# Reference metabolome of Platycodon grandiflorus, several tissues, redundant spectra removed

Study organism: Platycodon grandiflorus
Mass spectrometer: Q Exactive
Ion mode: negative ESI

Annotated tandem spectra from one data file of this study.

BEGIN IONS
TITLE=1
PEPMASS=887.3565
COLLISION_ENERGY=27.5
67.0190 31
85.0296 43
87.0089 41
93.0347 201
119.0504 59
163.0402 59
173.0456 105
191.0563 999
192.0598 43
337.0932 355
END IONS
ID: Not annotated.

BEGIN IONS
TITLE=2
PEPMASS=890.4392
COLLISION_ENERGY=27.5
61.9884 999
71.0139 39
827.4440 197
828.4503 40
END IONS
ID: Unknown.

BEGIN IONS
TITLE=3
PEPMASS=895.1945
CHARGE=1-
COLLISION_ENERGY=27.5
151.0038 31
284.0329 420 C15H8O6-•
285.0405 866 C15H9O6-
286.0442 82
447.0936 999 C21H19O11-
448.0970 131
END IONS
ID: Best ion formula, uncertain: C42H39O22-. Confidence 0.89.

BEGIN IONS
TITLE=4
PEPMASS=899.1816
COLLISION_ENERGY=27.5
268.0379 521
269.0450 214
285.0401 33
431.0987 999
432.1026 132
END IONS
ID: No confident match or formula.

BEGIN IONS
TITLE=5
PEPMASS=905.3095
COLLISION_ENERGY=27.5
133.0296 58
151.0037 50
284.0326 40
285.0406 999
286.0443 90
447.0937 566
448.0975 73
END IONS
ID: Unassigned.

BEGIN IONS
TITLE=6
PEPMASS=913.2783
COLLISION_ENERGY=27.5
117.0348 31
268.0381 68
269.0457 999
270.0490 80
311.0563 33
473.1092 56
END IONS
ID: Unassigned.

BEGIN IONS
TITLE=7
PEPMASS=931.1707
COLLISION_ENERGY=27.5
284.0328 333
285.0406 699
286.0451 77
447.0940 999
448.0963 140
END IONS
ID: No annotation.

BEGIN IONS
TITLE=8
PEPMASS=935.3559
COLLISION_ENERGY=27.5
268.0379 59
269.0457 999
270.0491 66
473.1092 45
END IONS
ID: No annotation.

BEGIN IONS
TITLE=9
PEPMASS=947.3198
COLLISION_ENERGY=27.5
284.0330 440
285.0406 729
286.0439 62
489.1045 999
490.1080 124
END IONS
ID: No confident match or formula.

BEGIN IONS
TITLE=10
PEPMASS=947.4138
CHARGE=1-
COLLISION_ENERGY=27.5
71.0139 999 C3H3O2-
73.0295 709 C3H5O2-
83.0140 206 C4H3O2-
85.0296 359 C4H5O2-
89.0245 497 C3H5O3-
95.0141 97 C5H3O2-
101.0245 909 C4H5O3-
113.0246 544 C5H5O3-
119.0352 181 C4H7O4-
131.0354 111 C5H7O4-
149.0462 176 C5H9O5-
161.0456 444 C6H9O5-
189.1284 218 C13H17O-
221.0668 118 C8H13O7-
369.1915 189
387.2028 464 C19H31O8-
429.2133 853 C21H33O9-
430.2172 94
END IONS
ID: Best ion formula, uncertain: C44H67O22-. Confidence 0.81.

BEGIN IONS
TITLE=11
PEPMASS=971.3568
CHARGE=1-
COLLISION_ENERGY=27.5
121.0297 99 C7H5O2-
122.0377 151 C7H6O2-•
136.0167 73
137.0249 78 C7H5O3-
149.0246 340 C8H5O3-
150.0325 999 C8H6O3-•
151.0405 161 C8H7O3-
165.0559 820 C9H9O3-
166.0274 82
179.0712 77 C10H11O3-
181.0510 106 C9H9O4-
195.0665 390 C10H11O4-
417.1563 84 C22H25O8-
565.2081 203 C31H33O10-
613.2290 100 C32H37O12-
713.2599 151 C40H41O12-
761.2822 111 C41H45O14-
809.3021 99 C42H49O16-
END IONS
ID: Likely formula C48H60O21 ([M-H]-, ion C48H59O21-). Confidence 0.98.

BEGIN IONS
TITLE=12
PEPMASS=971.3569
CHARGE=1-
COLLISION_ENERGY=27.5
71.0139 94 C3H3O2-
89.0246 63 C3H5O3-
101.0245 54 C4H5O3-
122.0375 156 C7H6O2-•
136.0167 83
149.0246 239 C8H5O3-
150.0325 999 C8H6O3-•
151.0404 111 C8H7O3-
162.0323 73
165.0559 924 C9H9O3-
166.0270 82
181.0507 109 C9H9O4-
195.0665 586 C10H11O4-
417.1556 96 C22H25O8-
565.2081 181 C31H33O10-
613.2296 82 C32H37O12-
761.2853 68 C41H45O14-
809.3026 75 C42H49O16-
END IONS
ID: Likely formula C48H60O21 ([M-H]-, ion C48H59O21-). Confidence 0.97.

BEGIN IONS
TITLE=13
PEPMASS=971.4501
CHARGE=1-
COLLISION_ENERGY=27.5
71.0139 457 C3H3O2-
73.0294 82 C3H5O2-
85.0296 210 C4H5O2-
87.0087 84 C3H3O3-
89.0246 218 C3H5O3-
101.0246 165 C4H5O3-
113.0247 197 C5H5O3-
119.0352 68 C4H7O4-
131.0353 93 C5H7O4-
143.0351 54 C6H7O4-
395.2962 53 C27H39O2-
425.3062 118 C28H41O3-
439.2857 842 C28H39O4-
440.2879 112
649.3611 54 C35H53O11-
761.3793 83 C40H57O14-
941.4370 123
971.4507 999 C47H71O21- (precursor)
END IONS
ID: Likely formula C47H72O21 ([M-H]-, ion C47H71O21-). Confidence 0.96.

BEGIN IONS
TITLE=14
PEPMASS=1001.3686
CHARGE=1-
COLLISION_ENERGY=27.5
71.0139 189 C3H3O2-
89.0246 215 C3H5O3-
122.0375 178 C7H6O2-•
137.0245 342 C7H5O3-
149.0247 306 C8H5O3-
150.0324 869 C8H6O3-•
151.0404 220 C8H7O3-
165.0195 996 C8H5O4-
165.0559 803 C9H9O3-
166.0274 309 C8H6O4-•
180.0429 606 C9H8O4-•
181.0508 486 C9H9O4-
195.0664 999 C10H11O4-
225.0773 426 C11H13O5-
417.1550 232
565.2081 205 C31H33O10-
595.2213 210 C32H35O11-
839.3166 176 C43H51O17-
END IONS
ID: Likely formula C49H62O22 ([M-H]-, ion C49H61O22-). Confidence 0.98.

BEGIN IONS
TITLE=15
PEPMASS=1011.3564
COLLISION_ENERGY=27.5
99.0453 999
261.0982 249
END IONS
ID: Not annotated.

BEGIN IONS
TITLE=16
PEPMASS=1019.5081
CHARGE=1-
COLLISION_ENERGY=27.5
71.0139 757 C3H3O2-
73.0295 179 C3H5O2-
85.0296 222 C4H5O2-
89.0246 872 C3H5O3-
101.0246 557 C4H5O3-
103.0402 154 C4H7O3-
113.0246 118 C5H5O3-
119.0351 131 C4H7O4-
131.0352 353 C5H7O4-
149.0458 787 C5H9O5-
163.0614 999 C6H11O5-
191.0564 173 C7H11O6-
439.1451 119
501.3233 160 C30H45O6-
519.3333 737 C30H47O7-
520.3373 97
561.3442 532 C32H49O8-
605.3703 113 C34H53O9-
END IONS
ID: Composition C49H79O22-; not identified further. Confidence 1.00.

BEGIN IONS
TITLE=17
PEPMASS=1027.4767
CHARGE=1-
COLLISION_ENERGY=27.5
71.0139 492 C3H3O2-
73.0296 191 C3H5O2-
85.0296 924 C4H5O2-
89.0246 336 C3H5O3-
101.0245 431 C4H5O3-
113.0246 999 C5H5O3-
131.0351 586 C5H7O4-
143.0349 173 C6H7O4-
145.0509 346 C6H9O4-
149.0456 287 C5H9O5-
191.0564 158 C7H11O6-
217.0717 173 C9H13O6-
277.0931 445 C11H17O8-
319.1034 162 C13H19O9-
337.1142 622 C13H21O10-
423.2910 325 C28H39O3-
441.3012 174 C28H41O4-
471.3118 666 C29H43O5-
END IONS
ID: Composition C50H75O22-; not identified further. Confidence 0.97.

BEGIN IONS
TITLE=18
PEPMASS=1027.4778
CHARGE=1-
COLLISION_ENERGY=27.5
71.0139 527 C3H3O2-
73.0294 255 C3H5O2-
85.0296 906 C4H5O2-
87.0088 147 C3H3O3-
89.0245 301 C3H5O3-
101.0247 533 C4H5O3-
113.0247 999 C5H5O3-
131.0353 666 C5H7O4-
143.0350 137 C6H7O4-
145.0506 240 C6H9O4-
149.0459 364 C5H9O5-
191.0569 242 C7H11O6-
277.0929 367 C11H17O8-
319.1028 195
337.1144 671 C13H21O10-
423.2895 332
441.3026 133 C28H41O4-
471.3112 610 C29H43O5-
END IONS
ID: Composition C50H75O22-; not identified further. Confidence 0.97.

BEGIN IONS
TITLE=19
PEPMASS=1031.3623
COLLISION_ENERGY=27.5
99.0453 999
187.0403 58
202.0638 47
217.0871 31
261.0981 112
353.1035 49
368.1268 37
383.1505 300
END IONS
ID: Unassigned.

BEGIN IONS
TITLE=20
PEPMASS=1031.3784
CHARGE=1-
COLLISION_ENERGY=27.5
137.0246 287 C7H5O3-
151.0041 64
165.0195 999 C8H5O4-
166.0274 156 C8H6O4-•
179.0351 210 C9H7O4-
180.0430 468 C9H8O4-•
181.0508 399 C9H9O4-
195.0664 556 C10H11O4-
209.0822 62 C11H13O4-
210.0535 77
225.0770 381 C11H13O5-
417.1557 125 C22H25O8-
594.2101 46
595.2186 232 C32H35O11-
643.2386 84
773.2828 81 C42H45O14-
821.3046 82 C43H49O16-
869.3239 93 C44H53O18-
END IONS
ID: Likely formula C50H64O23 ([M-H]-, ion C50H63O23-). Confidence 0.98.

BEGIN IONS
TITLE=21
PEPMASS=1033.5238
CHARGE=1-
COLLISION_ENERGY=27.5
73.0295 152 C3H5O2-
85.0295 198 C4H5O2-
89.0245 753 C3H5O3-
101.0245 534 C4H5O3-
103.0402 160 C4H7O3-
113.0246 227 C5H5O3-
119.0351 354 C4H7O4-
125.0247 83 C6H5O3-
131.0355 82 C5H7O4-
143.0353 82 C6H7O4-
161.0456 197 C6H9O5-
163.0614 892 C6H11O5-
165.0193 171 C8H5O4-
179.0563 999 C6H11O6-
195.0666 81 C10H11O4-
221.0669 325 C8H13O7-
503.3383 488 C30H47O6-
545.3489 154
END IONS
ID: Composition C50H81O22-; not identified further. Confidence 0.93.

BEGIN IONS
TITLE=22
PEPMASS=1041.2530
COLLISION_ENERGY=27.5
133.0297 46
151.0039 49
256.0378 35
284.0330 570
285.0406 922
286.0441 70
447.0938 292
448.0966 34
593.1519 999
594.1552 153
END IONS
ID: No confident match or formula.

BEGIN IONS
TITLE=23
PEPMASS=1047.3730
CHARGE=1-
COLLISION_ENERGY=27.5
119.0505 92 C8H7O-
129.0349 115 C9H5O-
134.0377 262 C8H6O2-•
146.0376 222 C9H6O2-•
147.0454 793 C9H7O2-
149.0611 363 C9H9O2-
161.0612 135 C10H9O2-
163.0404 241 C9H7O3-
164.0482 333 C9H8O3-•
165.0559 999 C9H9O3-
179.0716 659 C10H11O3-
219.0663 120 C12H11O4-
313.1083 386 C18H17O5-
325.1082 64 C19H17O5-
327.1089 120 C15H19O8-
343.1191 273 C19H19O6-
361.1298 451 C19H21O7-
362.1325 43
END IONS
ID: Composition C50H63O24-; not identified further. Confidence 0.95.

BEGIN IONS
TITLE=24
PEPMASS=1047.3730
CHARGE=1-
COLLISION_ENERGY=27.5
119.0505 92 C8H7O-
129.0349 115 C9H5O-
134.0377 262 C8H6O2-•
146.0376 222 C9H6O2-•
147.0454 793 C9H7O2-
149.0611 363 C9H9O2-
161.0612 135 C10H9O2-
163.0404 241 C9H7O3-
164.0482 333 C9H8O3-•
165.0559 999 C9H9O3-
179.0716 659 C10H11O3-
219.0663 120 C12H11O4-
313.1083 386 C18H17O5-
325.1082 64 C19H17O5-
327.1089 120 C15H19O8-
343.1191 273 C19H19O6-
361.1298 451 C19H21O7-
362.1325 43
END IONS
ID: Composition C50H63O24-; not identified further. Confidence 0.95.

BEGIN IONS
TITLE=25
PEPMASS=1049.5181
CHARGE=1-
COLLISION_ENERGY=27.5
73.0296 168 C3H5O2-
85.0296 244 C4H5O2-
87.0088 112 C3H3O3-
89.0246 760 C3H5O3-
101.0246 530 C4H5O3-
103.0402 166 C4H7O3-
113.0246 311 C5H5O3-
119.0351 343 C4H7O4-
131.0352 121 C5H7O4-
161.0458 218 C6H9O5-
163.0614 831 C6H11O5-
179.0563 999 C6H11O6-
221.0668 380 C8H13O7-
391.3026 105 C28H39O-
501.3235 167 C30H45O6-
519.3333 970 C30H47O7-
520.3373 131
561.3436 477
END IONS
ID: Composition C50H81O23-; not identified further. Confidence 0.97.

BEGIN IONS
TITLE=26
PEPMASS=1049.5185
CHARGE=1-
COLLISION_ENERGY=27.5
85.0296 233 C4H5O2-
89.0245 741 C3H5O3-
99.0453 335 C5H7O2-
101.0245 470 C4H5O3-
113.0246 254 C5H5O3-
119.0351 338 C4H7O4-
150.0324 237 C8H6O3-•
160.0166 373
161.0459 205 C6H9O5-
163.0614 999 C6H11O5-
165.0558 200 C9H9O3-
175.0402 454 C10H7O3-
179.0563 997 C6H11O6-
193.0506 189 C10H9O4-
221.0670 263 C8H13O7-
337.0931 399 C16H17O8-
533.1669 262
629.2250 291
END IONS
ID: Composition C50H81O23-; not identified further. Confidence 0.97.

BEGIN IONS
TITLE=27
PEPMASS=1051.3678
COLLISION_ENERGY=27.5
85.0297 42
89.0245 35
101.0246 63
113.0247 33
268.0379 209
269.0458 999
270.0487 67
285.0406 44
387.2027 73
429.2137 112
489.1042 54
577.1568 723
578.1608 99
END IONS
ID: No confident match or formula.

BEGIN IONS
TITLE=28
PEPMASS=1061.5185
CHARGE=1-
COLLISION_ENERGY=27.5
85.0296 477 C4H5O2-
87.0089 115 C3H3O3-
89.0245 241 C3H5O3-
101.0246 191 C4H5O3-
113.0246 471 C5H5O3-
131.0352 501 C5H7O4-
143.0352 178 C6H7O4-
263.0775 98 C10H15O8-
337.1147 186 C13H21O10-
391.3014 386 C28H39O-
407.2969 96 C28H39O2-
409.1354 141 C16H25O12-
469.1568 999 C18H29O14-
519.3334 873 C30H47O7-
520.3386 107
541.1785 232
971.4874 127 C48H75O20- (C3H6O3 lost)
1061.5189 905 C51H81O23- (precursor)
END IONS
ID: Composition C51H81O23-; not identified further. Confidence 0.98.

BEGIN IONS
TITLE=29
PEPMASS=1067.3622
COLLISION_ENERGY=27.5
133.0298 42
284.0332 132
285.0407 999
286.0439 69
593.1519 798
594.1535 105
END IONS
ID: Not annotated.
